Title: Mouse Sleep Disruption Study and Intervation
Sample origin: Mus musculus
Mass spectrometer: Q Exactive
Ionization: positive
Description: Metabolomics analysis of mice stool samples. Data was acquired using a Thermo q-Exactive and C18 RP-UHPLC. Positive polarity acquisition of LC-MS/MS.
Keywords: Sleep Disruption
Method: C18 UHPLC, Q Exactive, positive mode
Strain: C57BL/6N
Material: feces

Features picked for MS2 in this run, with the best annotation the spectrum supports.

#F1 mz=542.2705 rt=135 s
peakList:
- [86.097, 1.000, "C5H12N+"]
- [187.144, 0.395, "C9H19N2O2+"]
- [221.129, 0.257, "C12H17N2O2+"]
- [265.155, 0.587, "C14H21N2O3+"]
- [279.134, 0.258, "C14H19N2O4+"]
- [279.170, 0.384, "C15H23N2O3+"]
- [293.149, 0.312, "C15H21N2O4+"]
- [295.165, 0.467, "C15H23N2O4+"]
- [313.175, 0.224, "C15H25N2O5+"]
- [458.229, 0.312, "C24H32N3O6+ loss of CH8O4"]
Call: C25H40N3O10+; most likely C25H39N3O10 as [M+H]+. No structure assigned. Class: Carboxylic acids and derivatives.
Chance of each structure for C25H39N3O10 [M+H]+: CC(C)CC(NC(=O)C(NCC(=O)C(O)C(O)C(O)CO)C(C)O)C(=O)NC(Cc1ccccc1)C(=O)O (in silico): 0.16; CCC(C)C(NC(=O)C(NCC(=O)C(O)C(O)C(O)CO)C(C)O)C(=O)NC(Cc1ccccc1)C(=O)O (in silico): 0.03; something else: 0.81

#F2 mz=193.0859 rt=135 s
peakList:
- [105.070, 0.463, "C8H9+ loss of C3H4O3"]
- [115.054, 0.071, "C9H7+ loss of C2H6O3"]
- [133.065, 0.597, "C9H9O+ loss of C2H4O2"]
- [133.101, 0.090]
- [134.068, 0.064]
- [135.044, 0.126, "C8H7O2+ loss of C3H6O"]
- [146.060, 0.066]
- [161.060, 1.000, "C10H9O2+ loss of CH4O"]
- [162.063, 0.118]
- [193.086, 0.113, "C11H13O3+ precursor"]
Call: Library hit: Sinapyl alcohol; C11H14O4; [M+H-H2O]+; COc1cc(C=CCO)cc(OC)c1O. (Benzenoids / Phenols)

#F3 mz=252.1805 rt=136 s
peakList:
- [55.055, 0.164, "C4H7+ loss of C7H19NO5"]
- [79.054, 0.121, "C6H7+ loss of C5H19NO5"]
- [83.086, 0.187, "C6H11+ loss of C5H15NO5"]
- [97.101, 0.659, "C7H13+ loss of C4H13NO5"]
- [107.049, 0.291, "C7H7O+ loss of C4H19NO4"]
- [107.086, 0.223, "C8H11+ loss of C3H15NO5"]
- [125.096, 0.994, "C8H13O+ loss of C3H13NO4"]
- [143.107, 0.500, "C8H15O2+ loss of C3H11NO3"]
- [217.143, 1.000, "C11H21O4+ loss of H2O + NH3"]
- [218.147, 0.140]
Call: C11H26NO5+; most likely C11H22O5 as [M+NH4]+. No structure assigned.

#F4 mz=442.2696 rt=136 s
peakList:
- [72.081, 0.234, "C4H10N+"]
- [107.049, 1.000, "C7H7O+"]
- [108.052, 0.072]
- [123.044, 0.045, "C7H7O2+"]
- [205.134, 0.079, "C12H17N2O+"]
- [206.118, 0.461, "C12H16NO2+"]
- [207.121, 0.056]
- [220.133, 0.036]
- [277.189, 0.033]
- [442.270, 0.221, "C25H36N3O4+ precursor"]
Call: C25H36N3O4+; most likely C25H35N3O4 as [M+H]+. No structure assigned. Class: Phenols.
Chance of each structure for C25H35N3O4 [M+H]+: NCCCCN(CCCNC(=O)CCc1ccc(O)cc1)C(=O)CCc1ccc(O)cc1 (in silico): 0.17; O=C(CCc1ccc(O)cc1)NCCCCNCCCNC(=O)CCc1ccc(O)cc1 (in silico): 0.03; something else: 0.80

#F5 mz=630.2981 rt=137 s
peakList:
- [121.065, 0.331, "C8H9O+"]
- [193.122, 0.173, "C12H17O2+"]
- [199.112, 0.135, "C14H15O+"]
- [211.133, 0.155, "C12H19O3+"]
- [217.122, 0.678, "C14H17O2+"]
- [235.133, 0.813, "C14H19O3+"]
- [253.143, 1.000, "C14H21O4+"]
- [254.147, 0.169]
- [271.154, 0.229, "C14H23O5+"]
- [289.164, 0.322, "C14H25O6+"]
Call: C26H48NO16+; most likely C26H44O16 as [M+NH4]+. No structure assigned.
Chance of each structure for C26H44O16 [M+NH4]+: CC(CC=CCC(C)C(CC(=O)O)OC1OC(CO)C(O)C(O)C1O)C(CC(=O)O)OC1OC(CO)C(O)C(O)C1O: 0.17; something else: 0.83

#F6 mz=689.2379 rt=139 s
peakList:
- [91.054, 0.125, "C7H7+"]
- [97.028, 0.251, "C5H5O2+"]
- [105.034, 0.227, "C7H5O+"]
- [107.049, 0.165, "C7H7O+"]
- [123.044, 0.220, "C7H7O2+"]
- [127.039, 0.132, "C6H7O3+"]
- [145.050, 0.208, "C6H9O4+"]
- [205.047, 1.000, "C4H14O7P+"]
- [267.086, 0.135, "C13H15O6+"]
- [689.241, 0.167, "C22H46N2O20P+ precursor"]
Call: Formula only (level 4): ion C22H46N2O20P+; adduct uncertain.

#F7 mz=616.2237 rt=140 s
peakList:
- [85.029, 0.033]
- [91.054, 1.000, "C7H7+"]
- [92.058, 0.071]
- [97.028, 0.028]
- [167.034, 0.103, "C8H7O4+"]
- [225.055, 0.061, "C14H9O3+"]
- [243.065, 0.159, "C14H11O4+"]
- [244.069, 0.023]
- [257.081, 0.061, "C15H13O4+"]
- [275.091, 0.035]
Call: C27H38NO15+; most likely C27H34O15 as [M+NH4]+. No structure assigned. Class: Organooxygen compounds.

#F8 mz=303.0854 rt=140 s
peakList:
- [123.044, 1.000, "C7H7O2+ loss of C9H8O4"]
- [124.047, 0.077]
- [131.049, 0.049, "C9H7O+ loss of C7H8O5"]
- [147.044, 0.100, "C9H7O2+ loss of C7H8O4"]
- [149.060, 0.148, "C9H9O2+ loss of C7H6O4"]
- [163.039, 0.058, "C9H7O3+ loss of C7H8O3"]
- [175.039, 0.047, "C10H7O3+ loss of C6H8O3"]
- [193.050, 0.219, "C10H9O4+ loss of C6H6O2"]
- [243.065, 0.053, "C14H11O4+ loss of C2H4O2"]
- [257.081, 0.062, "C15H13O4+ loss of CH2O2"]
Call: C16H15O6+; most likely C16H14O6 as [M+H]+. No structure assigned.

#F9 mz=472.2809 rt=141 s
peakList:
- [72.081, 0.971, "C4H10N+"]
- [86.097, 0.313, "C5H12N+"]
- [107.049, 0.438, "C7H7O+"]
- [123.044, 0.151, "C7H7O2+"]
- [137.060, 0.190, "C8H9O2+"]
- [147.044, 0.748, "C9H7O2+"]
- [206.118, 0.931, "C12H16NO2+"]
- [235.144, 0.176, "C13H19N2O2+"]
- [236.128, 0.876, "C13H18NO3+"]
- [472.281, 1.000, "C26H38N3O5+ precursor"]
Call: C26H38N3O5+; most likely C26H37N3O5 as [M+H]+. No structure assigned. Class: Phenols.
Chance of each structure for C26H37N3O5 [M+H]+: COc1cc(CCC(=O)NCCCN(CCCCN)C(=O)CCc2ccc(O)cc2)ccc1O (in silico): 0.12; COc1cc(CCC(=O)N(CCCCN)CCCNC(=O)CCc2ccc(O)cc2)ccc1O (in silico): 0.05; something else: 0.83

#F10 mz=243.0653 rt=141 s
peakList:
- [81.070, 0.222]
- [95.086, 0.218]
- [123.080, 0.341]
- [141.070, 0.204, "C11H9+ loss of C3H2O4"]
- [151.075, 0.153]
- [169.065, 0.413, "C12H9O+ loss of C2H2O3"]
- [197.060, 1.000, "C13H9O2+ loss of CH2O2"]
- [225.055, 0.996, "C14H9O3+ loss of H2O"]
- [226.058, 0.189]
- [243.065, 0.889, "C14H11O4+ precursor"]
Call: Composition C14H11O4+; not identified further.

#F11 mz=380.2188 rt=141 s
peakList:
- [74.060, 0.068, "C3H8NO+"]
- [86.097, 0.200, "C5H12N+"]
- [101.071, 0.151, "C4H9N2O+"]
- [120.081, 0.048, "C8H10N+"]
- [142.123, 0.061, "C8H16NO+"]
- [143.118, 0.047, "C7H15N2O+"]
- [152.057, 0.094]
- [187.144, 1.000, "C9H19N2O2+ loss of C10H11NO3"]
- [188.148, 0.111]
- [215.139, 0.201, "C10H19N2O3+ loss of C9H11NO2"]
Call: C19H30N3O5+; most likely C19H29N3O5 as [M+H]+. No structure assigned. Class: Polypeptides.
Chance of each structure for C19H29N3O5 [M+H]+: Thr-Ile-Phe, CCC(C)C(NC(=O)C(N)C(C)O)C(=O)NC(Cc1ccccc1)C(=O)O: 0.44; Thr-Leu-Phe, CC(C)CC(NC(=O)C(N)C(C)O)C(=O)NC(Cc1ccccc1)C(=O)O: 0.07; something else: 0.49

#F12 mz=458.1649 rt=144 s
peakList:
- [81.034, 0.049, "C5H5O+"]
- [85.029, 0.054, "C4H5O2+"]
- [97.029, 0.060, "C5H5O2+"]
- [109.028, 0.048, "C6H5O2+"]
- [121.028, 1.000, "C7H5O2+"]
- [122.032, 0.076]
- [127.039, 0.045, "C6H7O3+"]
- [139.039, 0.292, "C7H7O3+"]
- [265.070, 0.191, "C13H13O6+ loss of C7H15NO5"]
- [283.081, 0.205, "C13H15O7+ loss of C7H13NO4"]
Call: C20H28NO11+; most likely C20H24O11 as [M+NH4]+. No structure assigned.

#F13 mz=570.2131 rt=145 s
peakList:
- [86.097, 0.046]
- [97.028, 0.115, "C5H5O2+"]
- [105.034, 0.134, "C7H5O+"]
- [107.049, 1.000, "C7H7O+"]
- [108.053, 0.070]
- [123.044, 0.049, "C7H7O2+"]
- [127.039, 0.069, "C6H7O3+"]
- [145.050, 0.102, "C6H9O4+"]
- [177.055, 0.048, "C10H9O3+"]
- [267.086, 0.065, "C13H15O6+"]
Call: C26H36NO13+; most likely C26H32O13 as [M+NH4]+. No structure assigned. Class: Organooxygen compounds.

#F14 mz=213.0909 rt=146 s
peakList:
- [91.054, 0.200, "C7H7+ loss of C7H6O2"]
- [107.049, 0.115, "C7H7O+ loss of C7H6O"]
- [119.049, 0.964, "C8H7O+ loss of C6H6O"]
- [120.052, 0.093]
- [137.060, 0.197, "C8H9O2+ loss of C6H4"]
- [157.101, 0.097, "C12H13+ loss of C2O2"]
- [167.086, 0.161, "C13H11+ loss of CH2O2"]
- [185.096, 0.179, "C13H13O+ loss of CO"]
- [195.080, 0.169, "C14H11O+ loss of H2O"]
- [213.091, 1.000, "C14H13O2+ precursor"]
Call: Composition C14H13O2+; not identified further.

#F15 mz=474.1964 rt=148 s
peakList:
- [71.049, 0.202, "C4H7O+"]
- [83.049, 0.037]
- [85.028, 0.320, "C4H5O2+"]
- [107.049, 1.000, "C7H7O+"]
- [108.052, 0.070]
- [111.044, 0.024]
- [129.054, 0.171, "C6H9O3+"]
- [131.049, 0.111, "C9H7O+"]
- [147.065, 0.040, "C6H11O4+"]
- [149.060, 0.028]
Call: C21H32NO11+; most likely C21H28O11 as [M+NH4]+. No structure assigned. Class: Cinnamic acids and derivatives.

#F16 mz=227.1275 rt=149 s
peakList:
- [55.055, 0.122, "C4H7+ loss of C8H12O4"]
- [67.055, 0.160, "C5H7+ loss of C7H12O4"]
- [79.054, 0.098, "C6H7+ loss of C6H12O4"]
- [83.086, 0.101, "C6H11+ loss of C6H8O4"]
- [97.101, 0.437, "C7H13+ loss of C5H6O4"]
- [107.085, 0.151, "C8H11+ loss of C4H8O4"]
- [125.096, 0.537, "C8H13O+ loss of C4H6O3"]
- [171.101, 0.090, "C9H15O3+ loss of C3H4O"]
- [189.112, 0.280, "C9H17O4+ loss of C3H2"]
- [227.128, 1.000, "C12H19O4+ precursor"]
Call: Composition C12H19O4+; not identified further.

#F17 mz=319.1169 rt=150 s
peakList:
- [149.060, 0.328, "C9H9O2+ loss of C8H10O4"]
- [151.039, 0.604, "C8H7O3+ loss of C9H12O3"]
- [152.042, 0.051]
- [159.092, 0.112]
- [177.055, 1.000, "C10H9O3+ loss of C7H10O3"]
- [178.058, 0.118]
- [241.086, 0.062, "C15H13O3+ loss of C2H6O3"]
- [273.112, 0.114, "C16H17O4+ loss of CH2O2"]
- [301.102, 0.078]
- [301.154, 0.056]
Call: C17H19O6+; most likely C17H18O6 as [M+H]+. No structure assigned.
Chance of each structure for C17H18O6 [M+H]+: COc1cc(C(=O)C(CO)c2ccc(O)c(OC)c2)ccc1O: 0.31; Erone, COc1cc(C(=O)C(CO)Oc2ccccc2OC)ccc1O: 0.18; COc1ccc(C(=O)C(O)Cc2ccc(O)c(OC)c2)c(O)c1: 0.07; COc1ccc(O)c(C(=O)C(CO)c2ccc(OC)c(O)c2)c1: 0.04; something else: 0.40

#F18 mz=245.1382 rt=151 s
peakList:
- [55.055, 0.200, "C4H7+ loss of C8H14O5"]
- [57.034, 0.160, "C3H5O+ loss of C9H16O4"]
- [83.086, 0.230, "C6H11+ loss of C6H10O5"]
- [97.101, 0.805, "C7H13+ loss of C5H8O5"]
- [107.086, 0.210, "C8H11+ loss of C4H10O5"]
- [125.096, 1.000, "C8H13O+ loss of C4H8O4"]
- [171.102, 0.319, "C9H15O3+ loss of C3H6O2"]
- [189.112, 0.657, "C9H17O4+ loss of C3H4O"]
- [227.128, 0.232, "C12H19O4+ loss of H2O"]
- [245.138, 0.635, "C12H21O5+ precursor"]
Call: Composition C12H21O5+; not identified further.

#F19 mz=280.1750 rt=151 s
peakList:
- [83.086, 0.121, "C6H11+ loss of C6H15NO6"]
- [97.101, 0.474, "C7H13+ loss of C5H13NO6"]
- [107.086, 0.119, "C8H11+ loss of C4H15NO6"]
- [125.096, 0.721, "C8H13O+ loss of C4H13NO5"]
- [171.102, 0.253, "C9H15O3+ loss of C3H11NO3"]
- [189.112, 0.744, "C9H17O4+ loss of C3H9NO2"]
- [227.128, 1.000, "C12H19O4+ loss of 2 H2O + NH3"]
- [228.131, 0.146]
- [245.138, 0.924, "C12H21O5+ loss of H2O + NH3"]
- [246.142, 0.145]
Call: C12H26NO6+; most likely C12H22O6 as [M+NH4]+. No structure assigned.

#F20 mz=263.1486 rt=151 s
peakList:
- [55.055, 0.163, "C4H7+"]
- [83.086, 0.220, "C6H11+ loss of C6H12O6"]
- [97.101, 0.776, "C7H13+ loss of C5H10O6"]
- [107.085, 0.190, "C8H11+ loss of C4H12O6"]
- [125.096, 1.000, "C8H13O+ loss of C4H10O5"]
- [171.101, 0.231, "C9H15O3+ loss of C3H8O3"]
- [189.112, 0.790, "C9H17O4+ loss of C3H6O2"]
- [227.128, 0.796, "C12H19O4+ loss of 2 H2O"]
- [228.131, 0.122]
- [245.138, 0.538, "C12H21O5+ loss of H2O"]
Call: [M+H]+ of C12H22O6. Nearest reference: MG 9:1;O2; the fit is partial. Class: monoacylglycerol.
